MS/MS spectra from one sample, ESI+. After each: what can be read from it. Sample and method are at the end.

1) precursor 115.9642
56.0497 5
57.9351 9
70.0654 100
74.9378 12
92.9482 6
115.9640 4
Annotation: Unknown. Retention time: 9.3 min.

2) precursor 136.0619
53.9393 10
67.0294 12 C3H3N2+ (C2H3N3 lost)
91.0545 11
92.0246 15 C4H2N3+ (CH4N2 lost)
94.0404 6 C4H4N3+ (CH2N2 lost)
106.8591 4
109.0106 5
119.0354 33 C5H3N4+ (NH3 lost)
136.0619 100 C5H6N5+ (precursor)
Annotation: The ion is C5H6N5+. (p = 1.00). Retention time: 9.3 min.

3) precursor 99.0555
56.0498 25 C3H6N+ (HNCO lost)
57.0451 35 C2H5N2+ (C2H2O lost)
58.0293 20 C2H4NO+ (C2H3N lost)
72.0449 17 C3H6NO+ (HCN lost)
99.0556 100 C4H7N2O+ (precursor)
Annotation: The ion is C4H7N2O+. (p = 0.97). Retention time: 9.3 min.

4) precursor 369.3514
55.0545 32 C4H7+
57.0701 36 C4H9+
67.0545 56 C5H7+
69.0702 49 C5H9+
71.0858 18 C5H11+
79.0546 22 C6H7+
81.0702 91 C6H9+
83.0857 32 C6H11+
91.0545 31 C7H7+
93.0702 54 C7H9+
95.0496 7
95.0858 100 C7H11+
97.1016 20 C7H13+
105.0701 60 C8H9+
107.0857 45 C8H11+
109.1013 80 C8H13+
111.1168 7 C8H15+
119.0858 42 C9H11+
121.1017 28 C9H13+
123.1171 21 C9H15+
133.1012 33 C10H13+
135.1171 53 C10H15+
137.1328 7 C10H17+
145.1014 11 C11H13+
147.1171 81 C11H15+
149.1331 20 C11H17+
159.1173 7 C12H15+
161.1327 55 C12H17+
163.1483 8 C12H19+
175.1483 22 C13H19+ (C14H26 lost)
187.1484 6 C14H19+ (C13H26 lost)
189.1640 9 C14H21+ (C13H24 lost)
215.1792 9 C16H23+ (C11H22 lost)
229.1953 8 C17H25+ (C10H20 lost)
233.2270 7 C17H29+ (C10H16 lost)
369.3500 7 C27H45+ (precursor)
Annotation: The ion is C27H45+. (p = 1.00). Retention time: 9.4 min.

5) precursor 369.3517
55.0546 39 C4H7+
57.0702 27 C4H9+
67.0546 54 C5H7+
69.0702 44 C5H9+
71.0859 18 C5H11+
79.0546 23 C6H7+
81.0702 92 C6H9+
83.0859 38 C6H11+
85.1015 8 C6H13+
91.0545 27 C7H7+
93.0703 45 C7H9+
95.0494 8
95.0859 100 C7H11+
97.1016 19 C7H13+
105.0702 58 C8H9+
107.0859 45 C8H11+
109.1014 76 C8H13+
111.1176 10 C8H15+
119.0858 45 C9H11+
121.1015 26 C9H13+
123.1171 17 C9H15+
131.0862 8 C10H11+
133.1015 30 C10H13+
135.1172 55 C10H15+
137.1324 7 C10H17+
145.1017 10 C11H13+
147.1171 77 C11H15+
149.1328 23 C11H17+
161.1328 62 C12H17+
163.1485 10 C12H19+
175.1488 19 C13H19+ (C14H26 lost)
189.1647 8 C14H21+ (C13H24 lost)
201.1641 7 C15H21+ (C12H24 lost)
202.0771 8
233.2285 7
369.3506 10 C27H45+ (precursor)
Annotation: The ion is C27H45+. (p = 1.00). Retention time: 9.5 min.

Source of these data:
Instrument: Orbitrap Fusion Lumos
Study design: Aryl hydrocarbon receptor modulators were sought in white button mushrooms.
Preparation in this study: Orbitrap Fusion Lumos LC-MS/MS of authentic standards for comparison with mushroom extract.
Sample metadata: run type: standard; material: 2-aminobenzothiazole
Study: Isolation and Identification of Aryl Hydrocarbon Receptor Modulators in White Button Mushrooms (Agaricus bisporus)
